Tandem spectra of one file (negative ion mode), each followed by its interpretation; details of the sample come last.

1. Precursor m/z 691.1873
191.0560 999 C7H11O6-
353.0875 176 C16H17O9-
165.0557 86 C9H9O3-
85.0294 63 C4H5O2-
Result: Likely formula C32H36O17 ([M-H]-, ion C32H35O17-). Likely class: Organooxygen compounds. Energy setting: 27.5.

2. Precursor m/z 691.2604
495.1869 999 C24H31O11-
175.0400 598 C10H7O3-
160.0166 471
150.0323 399 C8H6O3-•
165.0557 341 C9H9O3-
193.0506 208 C10H9O4-
134.0374 176 C8H6O2-•
496.1901 145
195.0662 143 C10H11O4-
149.0244 78 C8H5O3-
132.0216 74
122.0376 56
Result: Best ion formula, uncertain: C34H43O15-. Energy setting: 27.5.

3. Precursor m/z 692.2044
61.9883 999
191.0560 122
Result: Unknown. Energy setting: 27.5.

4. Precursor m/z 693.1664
177.0191 999 C9H5O4-
191.0559 559 C7H11O6-
339.0717 418
61.9883 255
353.0875 76 C16H17O9-
133.0295 72 C8H5O2-
178.0227 46
Result: Composition C31H33O18-; not identified further. Energy setting: 27.5.

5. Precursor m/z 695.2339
161.0243 999 C9H5O3-
695.2333 632 C36H30F3N8O4- (precursor)
133.0295 404 C8H5O2-
135.0452 306 C8H7O2-
323.0766 253
337.0923 186
179.0347 156
175.0398 126
121.0295 107 C7H5O2-
357.1337 104
356.1256 96 C24H16F2N-
160.0163 93
83.0137 73 C4H3O2-
134.0378 57 C3H5FN3O2-
162.0277 49
Result: Best formula C36H31F3N8O4 as [M-H]-; not identified further. Energy setting: 27.5.

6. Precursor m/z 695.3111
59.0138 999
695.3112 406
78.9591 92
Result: No annotation. Energy setting: 27.5.

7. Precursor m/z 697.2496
517.1863 999 C30H29O8-
505.1864 970 C29H29O8-
518.1896 194
506.1893 175
487.1375 130
502.1623 123
151.0400 104 C8H7O3-
136.0164 97
490.1620 91
61.9882 86
121.0296 63 C7H5O2-
137.0244 62 C7H5O3-
296.0688 61
299.0923 61 C17H15O5-
281.0450 48
269.0456 47 C15H9O5-
284.0691 47
475.1385 44
Result: Likely formula C36H42O14 ([M-H]-, ion C36H41O14-). Energy setting: 27.5.
Ranked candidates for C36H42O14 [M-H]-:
  COc1cc(C2Oc3c(OC)cc(C4OCC5C(c6ccc(OC7OC(CO)C(O)C(O)C7O)c(OC)c6)OCC45)cc3C2CO)ccc1O (in silico) (0.11)
  COc1cc(C2Oc3c(OC)cc(C4OCC5C(c6ccc(O)c(OC)c6)OCC45)cc3C2COC2OC(CO)C(O)C(O)C2O)ccc1O (in silico) (0.03)
  none of these (0.86)

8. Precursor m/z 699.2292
109.0294 999 C6H5O2-
537.1757 304
699.2267 302 C35H39O15- (precursor)
383.1496 202
151.0399 142 C8H7O3-
137.0244 121 C7H5O3-
161.0243 117 C9H5O3-
59.0138 100 C2H3O2-
136.0165 100 C7H4O3-•
368.1261 90
89.0244 85 C3H5O3-
71.0138 81 C3H3O2-
135.0450 74 C8H7O2-
163.0400 71 C9H7O3-
61.9883 68
489.1932 65 C29H29O7-
119.0501 63 C8H7O-
177.0556 62 C10H9O3-
493.1866 60 C28H29O8-
681.2166 58
538.1777 51
101.0243 44 C4H5O3-
Result: Likely formula C35H40O15 ([M-H]-, ion C35H39O15-). Energy setting: 27.5.

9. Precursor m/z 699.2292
109.0294 999 C6H5O2-
537.1757 304
699.2267 302 C35H39O15- (precursor)
383.1496 202
151.0399 142 C8H7O3-
137.0244 121 C7H5O3-
161.0243 117 C9H5O3-
59.0138 100 C2H3O2-
136.0165 100 C7H4O3-•
368.1261 90
89.0244 85 C3H5O3-
71.0138 81 C3H3O2-
135.0450 74 C8H7O2-
163.0400 71 C9H7O3-
61.9883 68
489.1932 65 C29H29O7-
119.0501 63 C8H7O-
177.0556 62 C10H9O3-
493.1866 60 C28H29O8-
681.2166 58
538.1777 51
101.0243 44 C4H5O3-
Result: Likely formula C35H40O15 ([M-H]-, ion C35H39O15-). Energy setting: 27.5.

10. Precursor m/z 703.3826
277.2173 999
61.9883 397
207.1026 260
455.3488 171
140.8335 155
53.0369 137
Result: No annotation. Energy setting: 27.5.

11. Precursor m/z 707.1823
191.0560 999 C7H11O6-
353.0874 168
61.9883 74
85.0294 53 C4H5O2-
192.0595 48
Result: Composition C32H35O18-; not identified further. Likely class: Organooxygen compounds. Energy setting: 27.5.
Ranked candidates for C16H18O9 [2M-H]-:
  Chlorogenic Acid, O=C(C=Cc1ccc(O)c(O)c1)OC1CC(O)(C(=O)O)CC(O)C1O (0.30)
  none of these (0.70)

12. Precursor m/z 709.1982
709.1971 999 C32H37O18- (precursor)
161.0243 701 C9H5O3-
135.0452 357 C8H7O2-
61.9883 355
133.0295 287 C8H5O2-
179.0348 177 C9H7O4-
59.0137 153 C2H3O2-
221.0452 137 C11H9O5-
71.0138 103 C3H3O2-
547.1672 103 C23H31O15-
189.0193 91
73.0293 70 C3H5O2-
101.0245 67 C4H5O3-
143.0351 60 C6H7O4-
162.0310 60
177.0558 48 C10H9O3-
131.0351 46 C5H7O4-
134.0378 46
203.0353 45 C11H7O4-
87.0088 41 C3H3O3-
85.0294 40 C4H5O2-
89.0246 38 C3H5O3-
Result: Composition C32H37O18-; not identified further. Energy setting: 27.5.

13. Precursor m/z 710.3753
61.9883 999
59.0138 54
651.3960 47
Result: Not annotated. Energy setting: 27.5.

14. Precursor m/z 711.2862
59.0138 999 C2H3O2-
531.2229 817
89.0244 652 C3H5O3-
187.1127 641 C13H15O-
299.1134 592 C14H19O7-
71.0138 567 C3H3O2-
711.2865 559 C34H47O16- (precursor)
487.2340 387 C27H35O8-
101.0243 321 C4H5O3-
161.1335 319 C12H17-
205.1231 306 C13H17O2-
119.0351 249 C4H7O4-
119.0502 231 C8H7O-
113.0245 212 C5H5O3-
532.2269 148
85.0294 126 C4H5O2-
137.0244 107 C7H5O3-
179.0555 80
488.2364 67
95.0137 61 C5H3O2-
188.1162 60
300.1170 53
Result: Likely formula C34H48O16 ([M-H]-, ion C34H47O16-). Energy setting: 27.5.

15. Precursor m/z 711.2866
531.2235 999 C28H35O10-
59.0138 845 C2H3O2-
89.0244 530 C3H5O3-
711.2869 508 C34H47O16- (precursor)
71.0138 499 C3H3O2-
187.1126 493 C13H15O-
299.1135 444 C14H19O7-
101.0244 274 C4H5O3-
161.1334 244 C12H17-
205.1232 236 C13H17O2-
487.2336 211 C27H35O8-
119.0349 207 C4H7O4-
113.0245 189 C5H5O3-
119.0501 189 C8H7O-
532.2269 164
85.0295 122 C4H5O2-
137.0243 100 C7H5O3-
463.2693 99
179.0558 75 C6H11O6-
191.0564 60 C7H11O6-
72.9931 58 C2HO3-
61.9882 45
Result: Likely formula C34H48O16 ([M-H]-, ion C34H47O16-). Energy setting: 27.5.

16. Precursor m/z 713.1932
88.9880 999 C2HO4-
623.1972 890
161.0243 824 C9H5O3-
133.0294 275 C8H5O2-
60.9930 218 CHO3-
624.2004 179
135.0451 170 C8H7O2-
179.0348 102 C9H7O4-
651.1925 66 C30H35O16- loss of CH2O3
59.0137 51 C2H3O2-
162.0278 48
Result: Composition C31H37O19-; not identified further. Energy setting: 27.5.

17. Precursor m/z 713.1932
88.9880 999 C2HO4-
623.1972 890
161.0243 824 C9H5O3-
133.0294 275 C8H5O2-
60.9930 218 CHO3-
624.2004 179
135.0451 170 C8H7O2-
179.0348 102 C9H7O4-
651.1925 66 C30H35O16- loss of CH2O3
59.0137 51 C2H3O2-
162.0278 48
Result: Composition C31H37O19-; not identified further. Energy setting: 27.5.

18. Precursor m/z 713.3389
329.2119 999 C21H29O3-
323.0982 136 C12H19O10-
59.0138 131 C2H3O2-
330.2151 124
209.1180 106 C12H17O3-
207.1025 91 C12H15O3-
61.9883 88
89.0244 88 C3H5O3-
71.0137 75 C3H3O2-
653.3198 72 C33H49O13- loss of C2H4O2
136.0167 67
635.3106 63 C33H47O12- loss of C2H6O3
101.0244 54 C4H5O3-
225.1133 50 C12H17O4-
151.0403 46 C8H7O3-
119.0348 43 C4H7O4-
Result: Likely formula C33H50O13 ([M+CH3COO]-, ion C35H53O15-). Energy setting: 27.5.

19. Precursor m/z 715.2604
195.0662 999 C10H11O4-
165.0556 956 C9H9O3-
150.0322 787 C8H6O3-•
357.1343 259 C20H21O6-
505.1866 256 C29H29O8-
149.0244 202 C8H5O3-
553.2070 177
122.0374 127 C7H6O2-•
136.0165 103 C7H4O3-•
151.0401 87 C8H7O3-
196.0697 72
121.0295 71 C7H5O2-
83.0138 67 C4H3O2-
61.9883 65
180.0426 63
506.1889 50
535.1949 46
59.0137 43 C2H3O2-
Result: Likely formula C36H44O15 ([M-H]-, ion C36H43O15-). Likely class: Lignan glycosides. Energy setting: 27.5.

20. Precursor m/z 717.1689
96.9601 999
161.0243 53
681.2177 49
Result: No confident match or formula. Energy setting: 27.5.

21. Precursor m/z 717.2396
521.1659 999 C25H29O12-
150.0322 786 C8H6O3-•
165.0555 624 C9H9O3-
205.0504 594 C11H9O4-
190.0271 465 C10H6O4-•
265.0714 412 C13H13O6-
149.0243 399 C8H5O3-
108.0217 359 C6H4O2-•
223.0609 359 C11H11O5-
195.0662 307 C10H11O4-
164.0478 237 C9H8O3-•
59.0138 230 C2H3O2-
89.0244 191 C3H5O3-
71.0137 171 C3H3O2-
522.1690 158
175.0033 149
135.0452 143 C8H7O2-
206.0575 131
122.0373 127 C7H6O2-•
191.0341 107
101.0246 105 C4H5O3-
221.0820 93 C12H13O4-
Result: Likely formula C35H42O16 ([M-H]-, ion C35H41O16-). Energy setting: 27.5.

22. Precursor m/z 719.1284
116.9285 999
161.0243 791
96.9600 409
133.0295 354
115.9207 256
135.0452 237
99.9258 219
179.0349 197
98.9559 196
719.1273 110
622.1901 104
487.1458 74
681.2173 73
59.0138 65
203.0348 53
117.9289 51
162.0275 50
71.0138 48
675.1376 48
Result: No confident match or formula. Energy setting: 27.5.

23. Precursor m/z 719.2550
161.0243 999 C9H5O3-
179.0349 477 C9H7O4-
133.0295 428 C8H5O2-
135.0452 425 C8H7O2-
622.1898 395 C29H34O15-•
487.1451 290
719.2541 241 C35H43O16- (precursor)
203.0348 126 C11H7O4-
623.1907 80
134.0379 71
59.0138 63 C2H3O2-
162.0276 54
177.0551 48
71.0138 45 C3H3O2-
178.0267 42
621.1813 40
Result: Likely formula C35H44O16 ([M-H]-, ion C35H43O16-). Energy setting: 27.5.

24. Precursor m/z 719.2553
161.0243 999 C9H5O3-
179.0349 403 C9H7O4-
133.0295 384 C8H5O2-
135.0452 343 C8H7O2-
719.2548 327 C35H43O16- (precursor)
622.1893 283
487.1452 221 C21H27O13-
203.0348 133 C11H7O4-
134.0376 80
59.0137 62 C2H3O2-
162.0276 54
623.1902 54
137.0245 45 C7H5O3-
177.0556 44 C10H9O3-
221.0454 40 C11H9O5-
Result: Likely formula C35H44O16 ([M-H]-, ion C35H43O16-). Energy setting: 27.5.

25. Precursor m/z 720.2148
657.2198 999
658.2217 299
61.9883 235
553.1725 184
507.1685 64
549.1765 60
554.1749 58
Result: No annotation. Energy setting: 27.5.

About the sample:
Species named by the depositors: Forsythia viridissima
Mass spectrometer: Q Exactive
Data set: Reference metabolome of Forsythia viridissima, several tissues, redundant spectra removed
